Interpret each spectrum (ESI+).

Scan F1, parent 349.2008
strong (>30%): 81.070 [C6H9+] 95.086 [C7H11+] 107.086 [C8H11+] 121.101 [C9H13+] 133.101 [C10H13+] 145.101 [C11H13+] 147.117 [C11H15+] 285.184 [C19H25O2+ (loss of CH2O2 + H2O)] 313.216 331.190 [C20H27O4+ (loss of H2O)] 349.200 [C20H29O5+ (precursor)]
medium (5-30%): 93.070 [C7H9+] 105.070 [C8H9+] 119.086 [C9H11+] 131.085 [C10H11+] 159.117 [C12H15+ (loss of C8H14O5)] 171.117 [C13H15+ (loss of C7H14O5)] 185.132 [C14H17+ (loss of C6H12O5)] 225.164 [C17H21+ (loss of C3H8O5)] 295.204 303.195 [C19H27O3+ (loss of CH2O2)] 331.227
What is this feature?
Ion C20H29O5+, likely [M+H]+ of C20H28O5; structure open. (p = 0.82). tR 214 s.

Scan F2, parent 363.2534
strong (>30%): 253.195 327.232 [C22H31O2+ (loss of 2 H2O)] 345.243 [C22H33O3+ (loss of H2O)]
medium (5-30%): 81.070 [C6H9+] 93.070 [C7H9+] 95.086 [C7H11+] 105.070 [C8H9+] 107.085 [C8H11+] 119.086 [C9H11+] 121.101 [C9H13+] 133.101 [C10H13+] 135.117 [C10H15+] 145.101 [C11H13+] 147.117 [C11H15+] 159.117 [C12H15+] 161.132 [C12H17+] 171.117 [C13H15+ (loss of C9H20O4)] 173.132 [C13H17+ (loss of C9H18O4)] 281.226 299.237 [C21H31O+ (loss of CH2O2 + H2O)] 328.234 346.246
What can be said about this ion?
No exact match. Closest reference: aphidicolin, CC1(CO)C(O)CCC2(C)C1CCC1CC3CC12CCC3(O)CO ([M+H-H2O]+ 321.2424), shifted by +42.0106 (+C2H2O). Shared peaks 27, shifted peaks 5. Ion formula C22H35O4+. Treat the relationship as a lead only. tR 214 s.

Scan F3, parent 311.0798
strong (>30%): 156.011 [C6H6NO2S+ (loss of C6H9N3O2)] 156.077 [C6H10N3O2+ (loss of C6H5NO2S)] 311.080 [C12H15N4O4S+ (precursor)]
medium (5-30%): 92.049 [C6H6N+] 108.044 [C6H6NO+] 218.023 [C6H8N3O4S+ (loss of C6H7N)] 245.103 [C12H13N4O2+ (loss of H2O2S)]
weak (<5%): 155.069 173.058
What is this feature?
Level 2: Sulfadimethoxine | C12H14N4O4S | [M+H]+ | COc1cc(NS(=O)(=O)c2ccc(N)cc2)nc(OC)n1 Could also be Sulfadoxine (COc1ncnc(NS(=O)(=O)c2ccc(N)cc2)c1OC). Class: Benzenoids > Benzene and substituted derivatives. tR 217 s.

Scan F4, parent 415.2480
strong (>30%): 397.238 [C25H33O4+ (loss of H2O)] 415.249 [C25H35O5+ (precursor)]
medium (5-30%): 81.070 [C6H9+] 85.065 [C5H9O+] 93.070 [C7H9+] 95.086 [C7H11+] 99.081 [C6H11O+] 105.070 [C8H9+] 107.085 [C8H11+] 109.101 [C8H13+] 135.081 [C9H11O+] 145.101 [C11H13+] 159.117 [C12H15+] 173.097 [C12H13O+] 227.143 [C16H19O+ (loss of C9H16O4)] 241.123 [C16H17O2+ (loss of C9H18O3)] 255.137 [C17H19O2+ (loss of C8H16O3)] 273.148 [C17H21O3+ (loss of C8H14O2)] 361.215 [C25H29O2+ (loss of 3 H2O)] 369.243 [C24H33O3+ (loss of CH2O2)] 379.227 [C25H31O3+ (loss of 2 H2O)] 397.310
Which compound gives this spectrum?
Composition C25H35O5+; not identified further. (p = 0.98). tR 222 s.

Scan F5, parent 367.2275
strong (>30%): 81.070 [C6H9+] 95.085 [C7H11+] 209.132 [C16H17+ (loss of C8H14O3)] 221.133 [C17H17+ (loss of C7H14O3)] 239.144 [C17H19O+ (loss of C7H12O2)] 349.217 [C24H29O2+ (loss of H2O)]
medium (5-30%): 85.065 [C5H9O+] 107.085 [C8H11+] 123.080 [C8H11O+] 145.101 [C11H13+] 147.117 [C11H15+] 159.117 [C12H15+] 189.127 [C13H17O+ (loss of C11H14O2)] 209.115 235.147 [C18H19+ (loss of C6H12O3)] 249.163 [C19H21+ (loss of C5H10O3)] 251.178 [C19H23+ (loss of C5H8O3)] 269.189 [C19H25O+ (loss of C5H6O2)] 285.183 287.200 [C19H27O2+ (loss of C5H4O)] 303.193 331.197
Best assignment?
Best ion formula, uncertain: C24H31O3+. (p = 0.60). tR 225 s.

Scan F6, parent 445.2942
strong (>30%): 81.070 [C6H9+] 95.086 [C7H11+] 107.086 [C8H11+] 109.101 [C8H13+] 157.101 [C12H13+] 409.274 [C27H37O3+ (loss of 2 H2O)] 427.283 [C27H39O4+ (loss of H2O)] 445.297 [C27H41O5+ (precursor)]
medium (5-30%): 69.070 [C5H9+] 93.070 [C7H9+] 99.081 [C6H11O+] 105.070 [C8H9+] 121.102 [C9H13+] 123.117 [C9H15+] 133.101 [C10H13+] 145.101 [C11H13+] 147.117 [C11H15+] 159.081 [C11H11O+] 159.117 [C12H15+] 273.149 [C17H21O3+ (loss of C10H20O2)] 347.222 [C21H31O4+ (loss of C6H10O)] 391.265 [C27H35O2+ (loss of 3 H2O)]
Identity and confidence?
Composition C27H41O5+; not identified further. (p = 0.99). tR 227 s.

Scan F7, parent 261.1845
strong (>30%): 159.117 [C12H15+ (loss of C5H10O2)] 215.180 [C16H23+ (loss of CH2O2)] 220.052 261.185 [C17H25O2+ (precursor)]
medium (5-30%): 81.070 [C6H9+ (loss of C11H16O2)] 83.086 [C6H11+ (loss of C11H14O2)] 95.085 [C7H11+ (loss of C10H14O2)] 107.085 [C8H11+ (loss of C9H14O2)] 119.086 [C9H11+ (loss of C8H14O2)] 121.101 [C9H13+ (loss of C8H12O2)] 133.101 [C10H13+ (loss of C7H12O2)] 147.117 [C11H15+ (loss of C6H10O2)] 151.112 [C10H15O+ (loss of C7H10O)] 173.133 [C13H17+ (loss of C4H8O2)] 179.106 [C11H15O2+ (loss of C6H10)] 185.084 193.122 [C12H17O2+ (loss of C5H8)] 243.175 [C17H23O+ (loss of H2O)]
weak (<5%): 56.965 131.085 [C10H11+ (loss of C7H14O2)] 205.123 [C13H17O2+ (loss of C4H8)] 215.145
What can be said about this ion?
Composition C17H25O2+; not identified further. (p = 1.00). tR 228 s.

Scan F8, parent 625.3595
strong (>30%): 301.154 [C17H21N2O3+] 343.165 [C19H23N2O4+] 344.173 [C19H24N2O4+•] 468.249 [C26H34N3O5+ (loss of C8H15NO2)] 593.334 [C33H45N4O6+ (loss of CH4O)]
medium (5-30%): 231.113 [C13H15N2O2+] 285.159 [C17H21N2O2+] 329.149 [C18H21N2O4+] 345.176 469.253 594.337
weak (<5%): 83.086 [C6H11+] 126.091 [C7H12NO+] 180.102 [C10H14NO2+] 289.155 [C16H21N2O3+]
Annotation?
Ion C34H49N4O7+, likely [M+H]+ of C34H48N4O7; structure open. Class: Tetrapyrroles and derivatives. (p = 0.98). tR 232 s.

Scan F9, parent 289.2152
strong (>30%): 93.070 [C7H9+ (loss of C12H20O2)] 111.117 [C8H15+ (loss of C11H14O2)] 147.117 [C11H15+ (loss of C8H14O2)] 189.127 [C13H17O+ (loss of C6H12O)] 201.128 [C14H17O+ (loss of C5H12O)] 207.138 [C13H19O2+ (loss of C6H10)] 271.205 [C19H27O+ (loss of H2O)] 289.215 [C19H29O2+ (precursor)]
medium (5-30%): 81.070 [C6H9+] 95.085 [C7H11+ (loss of C12H18O2)] 105.070 [C8H9+ (loss of C11H20O2)] 119.085 [C9H11+ (loss of C10H18O2)] 121.101 [C9H13+ (loss of C10H16O2)] 131.085 [C10H11+ (loss of C9H18O2)] 135.116 [C10H15+ (loss of C9H14O2)] 145.101 [C11H13+ (loss of C8H16O2)] 149.132 [C11H17+ (loss of C8H12O2)] 159.117 [C12H15+ (loss of C7H14O2)] 171.118 [C13H15+ (loss of C6H14O2)] 219.139 [C14H19O2+ (loss of C5H10)] 229.195 [C17H25+ (loss of C2H4O2)] 253.195 [C19H25+ (loss of 2 H2O)]
What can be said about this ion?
Composition C19H29O2+; not identified further. (p = 1.00). tR 233 s.

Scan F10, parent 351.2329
strong (>30%): 157.101 [C12H13+ (loss of C12H18O2)] 209.132 [C16H17+ (loss of C8H14O2)] 351.233 [C24H31O2+ (precursor)]
medium (5-30%): 81.070 [C6H9+] 95.085 [C7H11+] 107.086 [C8H11+] 121.065 [C8H9O+] 121.101 [C9H13+] 145.101 [C11H13+] 147.117 [C11H15+] 155.086 [C12H11+ (loss of C12H20O2)] 171.116 [C13H15+ (loss of C11H16O2)] 183.117 [C14H15+ (loss of C10H16O2)] 195.117 [C15H15+ (loss of C9H16O2)] 197.133 [C15H17+ (loss of C9H14O2)] 211.149 [C16H19+ (loss of C8H12O2)] 223.148 [C17H19+ (loss of C7H12O2)] 237.164 [C18H21+ (loss of C6H10O2)] 250.172 [C19H22+•] 251.180 [C19H23+ (loss of C5H8O2)] 287.200 [C19H27O2+ (loss of C5H4)] 333.214
Annotation?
Composition C24H31O2+; not identified further. (p = 0.96). tR 234 s.

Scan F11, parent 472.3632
strong (>30%): 383.295 [C26H39O2+ (loss of H11NO4)] 401.305 [C26H41O3+ (loss of H9NO3)] 455.240
medium (5-30%): 81.070 [C6H9+] 95.085 [C7H11+] 107.085 [C8H11+] 109.101 [C8H13+] 119.085 [C9H11+] 121.101 [C9H13+] 129.091 [C7H13O2+] 145.101 [C11H13+] 157.102 [C12H13+] 159.117 [C12H15+] 161.132 [C12H17+] 171.117 [C13H15+] 213.164 [C16H21+] 251.180 [C19H23+] 347.273 365.284 384.299 402.309 419.316 [C26H43O4+ (loss of 2 H2O + NH3)]
Annotation?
Ion C26H50NO6+, likely [M+NH4]+ of C26H46O6; structure open. Class: Steroids and steroid derivatives. (p = 0.97). tR 236 s.

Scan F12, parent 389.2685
strong (>30%): 335.237 [C24H31O+ (loss of 3 H2O)] 353.248 [C24H33O2+ (loss of 2 H2O)] 371.258 [C24H35O3+ (loss of H2O)]
medium (5-30%): 81.070 [C6H9+] 93.070 [C7H9+] 95.086 [C7H11+] 105.070 [C8H9+] 107.086 [C8H11+] 109.101 [C8H13+] 121.101 [C9H13+] 133.101 [C10H13+] 145.101 [C11H13+] 147.117 [C11H15+] 157.101 [C12H13+] 159.117 [C12H15+] 161.132 [C12H17+] 173.133 [C13H17+] 197.132 [C15H17+ (loss of C9H20O4)] 211.148 [C16H19+ (loss of C8H18O4)] 317.227 [C24H29+ (loss of H8O4)] 354.251 389.271 [C24H37O4+ (precursor)]
Which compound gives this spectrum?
Composition C24H37O4+; not identified further. Class: Steroids and steroid derivatives. (p = 1.00). tR 237 s.

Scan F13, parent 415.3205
strong (>30%): 81.070 [C6H9+] 95.086 [C7H11+] 107.086 [C8H11+] 109.101 [C8H13+] 133.101 [C10H13+] 157.101 [C12H13+] 159.117 [C12H15+] 272.128 379.301 [C27H39O+ (loss of 2 H2O)] 397.312 [C27H41O2+ (loss of H2O)]
medium (5-30%): 93.070 [C7H9+] 105.070 [C8H9+] 121.101 [C9H13+] 126.092 127.112 [C8H15O+] 131.086 [C10H11+] 145.101 [C11H13+] 183.117 [C14H15+] 197.132 [C15H17+] 199.148 [C15H19+] 225.163 [C17H21+ (loss of C10H22O3)] 253.195 [C19H25+ (loss of C8H18O3)]
Best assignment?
Composition C27H43O3+; not identified further. Class: Steroids and steroid derivatives. (p = 1.00). tR 237 s.

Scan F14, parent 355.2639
strong (>30%): 355.263 [C24H35O2+ (precursor)]
medium (5-30%): 81.070 [C6H9+] 93.070 [C7H9+] 95.085 [C7H11+] 105.070 [C8H9+] 107.085 [C8H11+] 119.086 [C9H11+] 131.085 [C10H11+] 133.101 [C10H13+] 135.117 [C10H15+] 145.101 [C11H13+] 147.117 [C11H15+] 159.117 [C12H15+ (loss of C12H20O2)] 171.117 [C13H15+ (loss of C11H20O2)] 173.132 [C13H17+ (loss of C11H18O2)] 199.148 [C15H19+ (loss of C9H16O2)] 213.163 [C16H21+ (loss of C8H14O2)] 227.179 [C17H23+ (loss of C7H12O2)] 319.239
weak (<5%): 101.060 [C5H9O2+] 121.101 [C9H13+] 337.253 [C24H33O+ (loss of H2O)]
Annotation?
Composition C24H35O2+; not identified further. Class: Steroids and steroid derivatives. (p = 1.00). tR 237 s.
Chance of each structure for C24H38O4 [M+H-2H2O]+: Apocholic acid, CC(CCC(=O)O)C1CCC2=C3CCC4CC(O)CCC4(C)C3CC(O)C21C: 30%; CC(CCC(=O)O)C1CCC2C3C(O)CC4CCC=CC4(C)C3CC(O)C12C: 11%; not listed: 59%

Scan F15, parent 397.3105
strong (>30%): 81.070 [C6H9+] 95.085 [C7H11+] 107.086 [C8H11+] 109.101 [C8H13+] 145.101 [C11H13+] 157.101 [C12H13+] 159.117 [C12H15+] 252.186 [C19H24+•] 379.300 [C27H39O+ (loss of H2O)] 397.310 [C27H41O2+ (precursor)]
medium (5-30%): 93.070 [C7H9+] 119.086 [C9H11+] 121.101 [C9H13+] 131.085 [C10H11+] 133.101 [C10H13+] 147.117 [C11H15+] 173.133 [C13H17+] 183.117 [C14H15+] 197.132 [C15H17+] 211.148 [C16H19+ (loss of C11H22O2)] 253.194 [C19H25+ (loss of C8H16O2)] 269.190 [C19H25O+ (loss of C8H16O)]
What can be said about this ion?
Composition C27H41O2+; not identified further. Class: Steroids and steroid derivatives. (p = 1.00). tR 237 s.

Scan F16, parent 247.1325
strong (>30%): 99.044 [C5H7O2+ (loss of C10H12O)] 185.096 [C13H13O+ (loss of C2H6O2)] 187.112 [C13H15O+ (loss of C2H4O2)] 201.127 [C14H17O+ (loss of CH2O2)] 229.122 [C15H17O2+ (loss of H2O)] 247.133 [C15H19O3+ (precursor)]
medium (5-30%): 81.070 [C6H9+ (loss of C9H10O3)] 101.060 [C5H9O2+ (loss of C10H10O)] 105.070 [C8H9+ (loss of C7H10O3)] 119.085 [C9H11+ (loss of C6H8O3)] 121.065 [C8H9O+ (loss of C7H10O2)] 124.087 133.065 [C9H9O+ (loss of C6H10O2)] 145.065 [C10H9O+ (loss of C5H10O2)] 149.060 [C9H9O2+ (loss of C6H10O)] 159.080 [C11H11O+ (loss of C4H8O2)] 159.117 [C12H15+ (loss of C3H4O3)] 169.101 [C13H13+ (loss of C2H6O3)] 172.089 [C12H12O+•] 173.096 [C12H13O+ (loss of C3H6O2)] 183.117 [C14H15+ (loss of CH2O2 + H2O)] 211.112 [C15H15O+ (loss of 2 H2O)]
What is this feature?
Composition C15H19O3+; not identified further. (p = 1.00). tR 238 s.

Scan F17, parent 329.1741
strong (>30%): 201.091 [C13H13O2+ (loss of C7H12O2)] 329.174 [C20H25O4+ (precursor)]
medium (5-30%): 159.080 161.060 [C10H9O2+ (loss of C10H16O2)] 202.094 213.091 [C14H13O2+ (loss of C6H12O2)] 227.107 [C15H15O2+ (loss of C5H10O2)] 283.169 [C19H23O2+ (loss of CH2O2)]
weak (<5%): 145.101 265.158 [C19H21O+ (loss of CH2O2 + H2O)]
Identity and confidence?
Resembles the [M+H]+ spectrum of 1,4a-dimethyl-9-oxo-7-propan-2-yl-3,4,10,10a-tetrahydro-2H-phenanthrene-1-carboxylic acid (CC(C)c1ccc2c(c1)C(=O)CC1C(C)(C(=O)O)CCCC21C, m/z 315.1955); the precursor differs by +O -H2. (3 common, 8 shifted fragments) That gives C20H24O4 ([M+H]+). Reads as CH2 oxidized to a carbonyl. The formula is firmer than the structure. tR 238 s.

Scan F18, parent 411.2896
strong (>30%): 81.070 [C6H9+] 95.085 [C7H11+] 157.101 [C12H13+] 159.117 [C12H15+] 411.289 [C27H39O3+ (precursor)]
medium (5-30%): 69.070 [C5H9+] 91.054 [C7H7+] 93.070 [C7H9+] 107.086 [C8H11+] 109.101 [C8H13+] 121.101 [C9H13+] 133.101 [C10H13+] 143.086 [C11H11+] 145.101 [C11H13+] 171.117 [C13H15+] 183.117 [C14H15+] 197.133 [C15H17+] 199.147 [C15H19+] 252.186 253.194 [C19H25+ (loss of C8H14O3)] 393.234 393.277 [C27H37O2+ (loss of H2O)]
What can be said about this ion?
Composition C27H39O3+; not identified further. Class: Steroids and steroid derivatives. (p = 1.00). tR 238 s.

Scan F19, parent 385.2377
strong (>30%): 273.148 [C17H21O3+ (loss of C7H12O)] 367.227 [C24H31O3+ (loss of H2O)] 385.237 [C24H33O4+ (precursor)]
medium (5-30%): 85.065 [C5H9O+] 93.070 [C7H9+] 107.085 [C8H11+] 135.080 [C9H11O+] 145.101 [C11H13+] 173.096 [C12H13O+] 209.133 [C16H17+ (loss of C8H16O4)] 213.128 [C15H17O+ (loss of C9H16O3)] 227.143 [C16H19O+ (loss of C8H14O3)] 255.138 [C17H19O2+ (loss of C7H14O2)] 259.133 [C16H19O3+ (loss of C8H14O)] 285.184 [C19H25O2+ (loss of C5H8O2)] 331.205 [C24H27O+ (loss of 3 H2O)] 339.232 [C23H31O2+ (loss of CH2O2)] 349.216 [C24H29O2+ (loss of 2 H2O)] 368.231
weak (<5%): 241.122 [C16H17O2+ (loss of C8H16O2)] 245.153 [C16H21O2+ (loss of C8H12O2)] 321.221 [C23H29O+ (loss of CH2O2 + H2O)]
Which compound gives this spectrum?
Composition C24H33O4+; not identified further. Class: Steroids and steroid derivatives. (p = 1.00). tR 238 s.

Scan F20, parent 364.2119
strong (>30%): 201.091 [C13H13O2+ (loss of C7H17NO3)] 329.175 [C20H25O4+ (loss of H2O + NH3)] 347.185 [C20H27O5+ (loss of NH3)]
medium (5-30%): 81.070 [C6H9+] 91.054 [C7H7+] 107.086 [C8H11+] 121.101 [C9H13+] 145.101 [C11H13+] 147.117 [C11H15+] 159.080 [C11H11O+] 161.060 [C10H9O2+] 202.094 213.090 219.102 [C13H15O3+ (loss of C7H15NO2)] 220.097 [C12H14NO3+ (loss of C8H16O2)] 227.106 253.194 [C19H25+ (loss of CH5NO5)] 283.169 [C19H23O2+ (loss of CH7NO3)] 299.237 327.230 330.177 348.189
Which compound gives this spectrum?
Ion C20H30NO5+, likely [M+NH4]+ of C20H26O5; structure open. (p = 0.96). tR 239 s.

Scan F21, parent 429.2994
strong (>30%): 81.070 [C6H9+] 95.085 [C7H11+] 107.085 [C8H11+] 109.101 [C8H13+] 121.101 [C9H13+] 157.101 [C12H13+] 159.117 [C12H15+] 393.280 [C27H37O2+ (loss of 2 H2O)] 411.290 [C27H39O3+ (loss of H2O)] 429.303 [C27H41O4+ (precursor)]
medium (5-30%): 93.070 [C7H9+] 99.080 105.070 [C8H9+] 119.086 [C9H11+] 133.101 [C10H13+] 145.101 [C11H13+] 147.117 [C11H15+] 183.116 [C14H15+] 185.132 [C14H17+] 197.132 [C15H17+] 253.195 [C19H25+ (loss of C8H16O4)] 331.227
What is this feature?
Level 3: related to the [M+H-H2O]+ ion of Gitoxigenin, CC12CCC(O)CC1CCC1C2CCC2(C)C(C3=CC(=O)OC3)C(O)CC12O, with +C4H8 (+56.0626 Da). 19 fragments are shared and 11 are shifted. That gives C27H41O4+. The link is tentative. tR 240 s.

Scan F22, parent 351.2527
strong (>30%): 107.085 [C8H11+] 121.101 [C9H13+] 133.101 [C10H13+] 147.117 [C11H15+] 159.117 [C12H15+ (loss of C9H20O4)] 279.210 297.221 [C21H29O+ (loss of 3 H2O)] 315.231 [C21H31O2+ (loss of 2 H2O)] 333.242 [C21H33O3+ (loss of H2O)] 351.254 [C21H35O4+ (precursor)]
medium (5-30%): 81.069 [C6H9+] 93.070 [C7H9+] 95.085 [C7H11+] 105.070 [C8H9+] 109.101 [C8H13+] 119.085 [C9H11+] 135.117 [C10H15+] 145.101 [C11H13+] 149.133 [C11H17+] 151.112 [C10H15O+] 161.132 [C12H17+ (loss of C9H18O4)] 175.112 [C12H15O+ (loss of C9H20O3)]
Annotation?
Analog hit: aphidicolin | CC1(CO)C(O)CCC2(C)C1CCC1CC3CC12CCC3(O)CO | [M+H-H2O]+ | delta +30.0106 | +CH2O. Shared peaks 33, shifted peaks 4. Ion formula C21H35O4+. The scaffold is a hypothesis. tR 242 s.

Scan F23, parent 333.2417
strong (>30%): 333.242 [C21H33O3+ (precursor)]
medium (5-30%): 81.070 [C6H9+] 93.070 [C7H9+] 95.085 [C7H11+] 105.070 [C8H9+] 107.086 [C8H11+] 109.101 [C8H13+] 119.085 [C9H11+] 121.101 [C9H13+] 133.101 [C10H13+] 135.117 [C10H15+ (loss of C11H18O3)] 145.101 [C11H13+ (loss of C10H20O3)] 147.117 [C11H15+ (loss of C10H18O3)] 149.132 [C11H17+ (loss of C10H16O3)] 159.117 [C12H15+ (loss of C9H18O3)] 161.133 [C12H17+ (loss of C9H16O3)] 255.211 [C19H27+ (loss of C2H6O3)] 279.211 [C21H27+ (loss of 3 H2O)] 287.199 297.220 [C21H29O+ (loss of 2 H2O)] 315.195 315.231 [C21H31O2+ (loss of H2O)]
Best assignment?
Composition C21H33O3+; not identified further. (p = 1.00). tR 243 s.

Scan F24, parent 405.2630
strong (>30%): 333.221 [C24H29O+ (loss of H8O4)] 351.232 [C24H31O2+ (loss of 3 H2O)] 369.243 [C24H33O3+ (loss of 2 H2O)] 387.253 [C24H35O4+ (loss of H2O)] 405.266 [C24H37O5+ (precursor)]
medium (5-30%): 81.070 [C6H9+] 93.070 [C7H9+] 95.086 [C7H11+] 105.070 [C8H9+] 107.086 [C8H11+] 119.086 [C9H11+] 121.101 [C9H13+] 133.101 [C10H13+] 145.101 [C11H13+] 157.101 [C12H13+] 159.117 [C12H15+] 163.112 [C11H15O+] 175.112 [C12H15O+] 177.128 [C12H17O+] 209.133 [C16H17+ (loss of C8H20O5)] 227.144 [C16H19O+ (loss of C8H18O4)] 352.234
What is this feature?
Ion C24H37O5+, likely [M+H]+ of C24H36O5; structure open. (p = 0.84). tR 243 s.
Chance of each structure for C24H36O5 [M+H]+: 12alpha-hydroxy-3,7-diketocholanic acid, CC(CCC(=O)O)C1CCC2C3C(=O)CC4CC(=O)CCC4(C)C3CC(O)C12C: 15%; 3alpha,12alpha-Dihydroxy-6-oxo-5beta-chol-7-en-24-oic Acid, CC(CCC(=O)O)C1CCC2C3=CC(=O)C4CC(O)CCC4(C)C3CC(O)C21C: 9%; 6,7-diketolithocholic acid, CC(CCC(=O)O)C1CCC2C3C(=O)C(=O)C4CC(O)CCC4(C)C3CCC12C: 4%; 3alpha-Hydroxy-1,7-dioxo-5beta-cholan-24-oic Acid, CC(CCC(=O)O)C1CCC2C3C(=O)CC4CC(O)CC(=O)C4(C)C3CCC12C: 4%; 2beta,3beta-Dihydroxy-6-oxo-5alpha-chol-7-en-24-oic acid, CC(CCC(=O)O)C1CCC2C3=CC(=O)C4CC(O)C(O)CC4(C)C3CCC21C: 3%; not listed: 65%

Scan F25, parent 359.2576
strong (>30%): 107.085 [C8H11+] 147.117 [C11H15+] 247.170 [C16H23O2+ (loss of C7H12O)] 341.248 [C23H33O2+ (loss of H2O)] 359.259 [C23H35O3+ (precursor)]
medium (5-30%): 81.070 [C6H9+] 93.070 [C7H9+] 95.085 [C7H11+] 105.070 [C8H9+] 119.085 [C9H11+] 121.101 [C9H13+] 131.086 [C10H11+] 133.101 [C10H13+] 159.117 [C12H15+] 161.133 [C12H17+ (loss of C11H18O3)] 171.117 [C13H15+ (loss of C10H20O3)] 173.133 [C13H17+ (loss of C10H18O3)] 185.132 [C14H17+ (loss of C9H18O3)] 187.149 [C14H19+ (loss of C9H16O3)] 213.164 [C16H21+ (loss of C7H14O3)] 233.153 [C15H21O2+ (loss of C8H14O)] 323.236 [C23H31O+ (loss of 2 H2O)]
Identity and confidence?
Composition C23H35O3+; not identified further. (p = 1.00). tR 244 s.

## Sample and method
Organism: Rattus norvegicus
Instrument: maXis
Study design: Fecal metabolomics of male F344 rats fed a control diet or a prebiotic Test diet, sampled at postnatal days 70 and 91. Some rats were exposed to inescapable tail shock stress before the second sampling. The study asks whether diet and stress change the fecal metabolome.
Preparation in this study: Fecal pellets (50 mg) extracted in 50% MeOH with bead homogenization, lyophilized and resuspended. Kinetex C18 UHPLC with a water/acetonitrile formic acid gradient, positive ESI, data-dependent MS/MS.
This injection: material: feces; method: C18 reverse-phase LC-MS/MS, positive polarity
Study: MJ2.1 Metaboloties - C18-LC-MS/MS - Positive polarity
Tags: MJ2.1 metabolites
MassIVE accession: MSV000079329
